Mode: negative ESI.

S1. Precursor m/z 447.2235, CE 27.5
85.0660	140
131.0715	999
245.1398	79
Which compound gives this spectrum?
Best ion formula, uncertain: C21H35O10-.
Fragment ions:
- m/z 245.1398 C12H21O5-
- m/z 131.0715 C6H11O3-
- m/z 85.0660 C5H9O-

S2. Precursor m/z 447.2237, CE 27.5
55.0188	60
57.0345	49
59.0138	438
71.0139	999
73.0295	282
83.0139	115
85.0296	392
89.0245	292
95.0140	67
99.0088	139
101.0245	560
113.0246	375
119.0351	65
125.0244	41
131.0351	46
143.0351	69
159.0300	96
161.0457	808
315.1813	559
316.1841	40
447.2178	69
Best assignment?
Ion C21H35O10-, likely [M-H]- of C21H36O10; structure open. Likely class: Prenol lipids.
Fragment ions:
- m/z 315.1813 C16H27O6-
- m/z 161.0457 C6H9O5-
- m/z 159.0300 C6H7O5-
- m/z 143.0351 C6H7O4-
- m/z 131.0351 C5H7O4-
- m/z 125.0244 C6H5O3-
- m/z 119.0351 C4H7O4-
- m/z 113.0246 C5H5O3-
- m/z 101.0245 C4H5O3-
- m/z 99.0088 C4H3O3-
- m/z 95.0140 C5H3O2-
- m/z 89.0245 C3H5O3-
- m/z 85.0296 C4H5O2-
- m/z 83.0139 C4H3O2-
- m/z 73.0295 C3H5O2-
- m/z 71.0139 C3H3O2-
- m/z 59.0138 C2H3O2-
- m/z 57.0345 C3H5O-
- m/z 55.0188 C3H3O-

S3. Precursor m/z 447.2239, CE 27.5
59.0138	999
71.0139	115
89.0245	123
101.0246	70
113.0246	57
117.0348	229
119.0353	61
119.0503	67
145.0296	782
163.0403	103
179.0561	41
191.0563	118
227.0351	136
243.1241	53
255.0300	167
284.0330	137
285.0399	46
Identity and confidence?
Ion formula C21H35O10-; adduct and structure open.
Fragment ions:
- m/z 243.1241 C12H19O5-
- m/z 227.0351 C13H7O4-
- m/z 191.0563 C7H11O6-
- m/z 179.0561 C6H11O6-
- m/z 163.0403 C9H7O3-
- m/z 145.0296 C9H5O2-
- m/z 119.0503 C8H7O-
- m/z 119.0353 C4H7O4-
- m/z 117.0348 C8H5O-
- m/z 113.0246 C5H5O3-
- m/z 101.0246 C4H5O3-
- m/z 89.0245 C3H5O3-
- m/z 71.0139 C3H3O2-
- m/z 59.0138 C2H3O2-

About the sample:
Source given for the study: Lygodium japonicum
Mass spectrometer: Q Exactive
Study: Reference metabolome of Lygodium japonicum, several tissues, redundant spectra removed
